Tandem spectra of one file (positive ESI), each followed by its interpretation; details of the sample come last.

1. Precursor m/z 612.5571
pk 313.2735 25 C19H37O3+, pk 339.2896 22 C21H39O3+, pk 577.5198 100 C37H69O4+, pk 595.5126 6, pk 595.5359 2, pk 612.5567 24 C37H74NO5+ precursor
Result: Head-group and chain ions give diacylglycerol: DG 16:0_18:1, C37H70O5, [M+NH4]+. RT 479 s.

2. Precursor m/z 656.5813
pk 239.2354 2, pk 309.0464 2, pk 355.2836 7 C21H39O4+, pk 369.2953 4, pk 383.3147 58 C23H43O4+, pk 411.3448 9 C25H47O4+, pk 439.3785 11 C27H51O4+, pk 467.4073 2 C29H55O4+, pk 495.4397 4 C31H59O4+, pk 523.4725 5 C33H63O4+, pk 551.5019 37 C35H67O4+, pk 579.5364 2, pk 591.3782 2, pk 656.5787 100 C39H78NO6+ precursor
Result: Ion C39H78NO6+, likely [M+NH4]+ of C39H74O6; structure open. Likely class: Glycerolipids. Estimated probability 0.97. RT 527 s.

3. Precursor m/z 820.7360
pk 311.2580 1, pk 313.2746 2 C19H37O3+, pk 521.4542 7 C33H61O4+, pk 523.4719 4 C33H63O4+, pk 535.4725 3 C34H63O4+, pk 547.4723 14 C35H63O4+, pk 549.4871 46 C35H65O4+, pk 561.4887 2 C36H65O4+, pk 563.5022 2 C36H67O4+, pk 575.5026 6 C37H67O4+, pk 577.5175 4 C37H69O4+, pk 743.6194 1, pk 785.6683 1, pk 803.6970 2, pk 820.7358 100 C51H98NO6+ precursor
Result: Level 3: TG 48:2 | C51H94O6 | [M+NH4]+. Only the total of carbons and double bonds is known. RT 611 s.

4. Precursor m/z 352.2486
pk 74.0972 100 C4H12N+, pk 279.0938 3, pk 335.2192 2, pk 352.2483 46 C20H34NO4+ precursor
Result: Ion formula C20H34NO4+; adduct and structure open. Estimated probability 0.95. RT 498 s.

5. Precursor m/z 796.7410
pk 495.4400 9 C31H59O4+, pk 509.4555 1, pk 523.4700 65 C33H63O4+, pk 537.4858 8 C34H65O4+, pk 551.5018 36 C35H67O4+, pk 579.5343 5 C37H71O4+, pk 796.7364 100 C49H98NO6+ precursor
Result: [M+NH4]+ of TG 46:0, C49H94O6 (rule-based lipid annotation). RT 620 s.

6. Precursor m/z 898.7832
pk 339.2892 1, pk 549.4824 1, pk 575.5017 6 C37H67O4+, pk 577.5182 4 C37H69O4+, pk 593.8343 1, pk 594.8448 11, pk 595.8504 12, pk 596.8573 8, pk 597.8630 3, pk 599.5020 14 C39H67O4+, pk 601.5178 12 C39H69O4+, pk 603.5333 5 C39H71O4+, pk 609.8668 1, pk 610.8726 7, pk 611.8790 6, pk 612.8849 4, pk 613.8871 1, pk 625.5173 7 C41H69O4+, pk 627.5344 2 C41H71O4+, pk 863.7503 1 C57H99O5+, pk 881.7586 9 C57H101O6+, pk 895.9255 1, pk 898.7829 100 C57H104NO6+ precursor
Result: Level 3: TG 54:5 | C57H100O6 | [M+NH4]+. RT 619 s.

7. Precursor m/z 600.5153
pk 127.1102 2, pk 183.1743 2, pk 277.2136 1, pk 295.2240 2, pk 309.2411 3 C19H33O3+, pk 309.2787 4 C20H37O2+, pk 327.2519 5 C19H35O4+, pk 355.2839 14 C21H39O4+, pk 383.3160 63 C23H43O4+, pk 411.3450 9 C25H47O4+, pk 415.2470 1, pk 439.3766 39 C27H51O4+, pk 467.4102 11 C29H55O4+, pk 495.4367 3 C31H59O4+, pk 565.5155 2, pk 583.4849 4, pk 600.5178 100 C35H70NO6+ precursor
Result: triacylglycerol; TG 32:0; C35H66O6; [M+NH4]+. Only the total of carbons and double bonds is known. RT 467 s.

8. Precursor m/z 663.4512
pk 327.0776 3, pk 383.1402 8 C22H24O4P+, pk 439.2025 19 C26H32O4P+, pk 495.2640 50 C30H40O4P+, pk 551.3267 61 C34H48O4P+, pk 607.3890 78 C38H56O4P+, pk 663.4501 100 C42H64O4P+ precursor
Result: Tris(2,4-di-tert-butylphenyl)phosphate, C42H63O4P, [M+H]+, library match (level 2). SMILES CC(C)(C)c1ccc(OP(=O)(Oc2ccc(C(C)(C)C)cc2C(C)(C)C)Oc2ccc(C(C)(C)C)cc2C(C)(C)C)c(C(C)(C)C)c1. (Organic acids and derivatives / Organic phosphoric acids and derivatives). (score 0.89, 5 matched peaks). RT 454 s.

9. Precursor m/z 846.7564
pk 311.2560 1, pk 313.2700 1, pk 339.2881 1, pk 547.4694 10 C35H63O4+, pk 549.4865 14 C35H65O4+, pk 551.5001 2 C35H67O4+, pk 561.4904 1, pk 573.4861 18 C37H65O4+, pk 575.5012 34 C37H67O4+, pk 577.5168 2 C37H69O4+, pk 601.5172 3 C39H69O4+, pk 603.5305 1 C39H71O4+, pk 829.7070 1, pk 829.7329 2, pk 846.7516 100 C53H100NO6+ precursor
Result: [M+NH4]+ of TG 50:3, C53H96O6 (rule-based lipid annotation). Only the total of carbons and double bonds is known. RT 612 s.

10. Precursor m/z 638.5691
pk 339.2894 21 C21H39O3+, pk 603.5320 100 C39H71O4+, pk 638.5698 33 C39H76NO5+ precursor
Result: Head-group and chain ions give diacylglycerol: DG 18:1_18:1, C39H72O5, [M+NH4]+. RT 488 s.

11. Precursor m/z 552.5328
pk 264.2674 100 C18H34N+, pk 282.2783 22 C18H36NO+, pk 534.5235 50 C35H68NO2+, pk 552.5331 97 C35H70NO3+ precursor
Result: Head-group and chain ions give ceramide: Cer 18:1;O2/17:0, C35H69NO3, [M+H]+. RT 470 s.

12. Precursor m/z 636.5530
pk 263.2322 4, pk 337.2736 13 C21H37O3+, pk 339.2961 11, pk 601.5188 100 C39H69O4+, pk 619.5350 5, pk 636.5531 37 C39H74NO5+ precursor
Result: Ion C39H74NO5+, likely [M+NH4]+ of C39H70O5; structure open. Likely class: Glycerolipids. Estimated probability 0.96. RT 465 s.

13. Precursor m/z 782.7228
pk 481.4230 2 C30H57O4+, pk 495.4384 6 C31H59O4+, pk 509.4564 39 C32H61O4+, pk 523.4727 34 C33H63O4+, pk 537.4868 33 C34H65O4+, pk 551.5016 6 C35H67O4+, pk 565.5148 2 C36H69O4+, pk 565.5363 1, pk 747.6409 1, pk 782.7231 100 C48H96NO6+ precursor
Result: triacylglycerol; TG 45:0; C48H92O6; [M+NH4]+. RT 609 s.

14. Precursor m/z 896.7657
pk 261.2188 1 C18H29O+, pk 287.2383 1, pk 313.2614 1, pk 339.2946 1, pk 547.4944 1, pk 549.4820 2, pk 550.4943 1, pk 573.4893 3 C37H65O4+, pk 575.4984 5 C37H67O4+, pk 575.5288 1, pk 576.5144 1, pk 580.5439 1 C40H70NO+, pk 581.5240 1 C40H69O2+, pk 595.5153 1, pk 597.4893 6 C39H65O4+, pk 599.5042 12 C39H67O4+, pk 601.5171 7 C39H69O4+, pk 603.5212 1, pk 605.5408 1, pk 623.4963 3, pk 623.5230 1 C38H71O6+, pk 625.5205 2 C41H69O4+, pk 722.4827 1, pk 831.6601 1, pk 861.7049 1, pk 861.7413 1, pk 879.7417 10 C57H99O6+, pk 879.8066 1, pk 896.7659 100 C57H102NO6+ precursor
Result: Lipid: TG 54:6 (C57H98O6, [M+NH4]+). Sum composition; the individual chains are not resolved. RT 606 s.

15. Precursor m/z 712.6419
pk 183.1747 1, pk 411.3459 8 C25H47O4+, pk 439.3773 36 C27H51O4+, pk 467.4091 24 C29H55O4+, pk 495.4396 34 C31H59O4+, pk 523.4701 12 C33H63O4+, pk 551.5027 11 C35H67O4+, pk 579.5360 3, pk 712.6434 100 C43H86NO6+ precursor
Result: [M+NH4]+ of TG 40:0, C43H82O6 (rule-based lipid annotation). Only the total of carbons and double bonds is known. RT 569 s.

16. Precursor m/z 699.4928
pk 120.9643 1, pk 253.2491 1, pk 314.2828 1, pk 425.4098 1, pk 426.4033 1, pk 429.2988 2 C20H46O7P+, pk 579.5334 17 C35H72NaO4+, pk 601.5157 23 C37H70NaO4+, pk 664.6313 4, pk 681.5766 1, pk 699.4916 100 C37H73NaO8P+ precursor
Result: Ion C37H73NaO8P+, likely [M+Na]+ of C37H73O8P; structure open. Likely class: Glycerophospholipids. Estimated probability 0.98. RT 574 s.

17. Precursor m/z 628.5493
pk 183.1731 1, pk 211.2024 1, pk 309.2809 2, pk 327.2538 2 C19H35O4+, pk 355.2831 36 C21H39O4+, pk 383.3153 33 C23H43O4+, pk 411.3443 20 C25H47O4+, pk 439.3776 7 C27H51O4+, pk 467.4089 16 C29H55O4+, pk 495.4316 7, pk 499.2442 1, pk 523.4700 28 C33H63O4+, pk 551.5137 1, pk 593.5465 1, pk 611.3641 4, pk 628.5491 100 C37H74NO6+ precursor
Result: triacylglycerol; TG 34:0; C37H70O6; [M+NH4]+. RT 499 s.

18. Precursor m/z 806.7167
pk 237.2198 1, pk 299.2596 1, pk 311.2580 1, pk 313.2739 1, pk 414.2683 1, pk 507.4406 3 C32H59O4+, pk 509.4552 3 C32H61O4+, pk 519.4383 1, pk 521.4551 5 C33H61O4+, pk 533.4573 6 C34H61O4+, pk 535.4714 33 C34H63O4+, pk 547.4705 7 C35H63O4+, pk 549.4881 10 C35H65O4+, pk 561.4874 4 C36H65O4+, pk 563.5030 3 C36H67O4+, pk 575.5086 1, pk 721.4747 2, pk 743.4557 3, pk 771.6604 2, pk 789.6927 1 C50H93O6+, pk 806.7190 100 C50H96NO6+ precursor
Result: Ion C50H96NO6+, likely [M+NH4]+ of C50H92O6; structure open. Likely class: Glycerolipids. Estimated probability 0.96. RT 604 s.

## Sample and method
Run details: run type: standard; material: lipid standards; method: QTOF positive mode
Study: Metabolomics Workbench ST000683 - GNPS - Untargeted Lipidomics for hepatic lipid profile wild type versus knockout
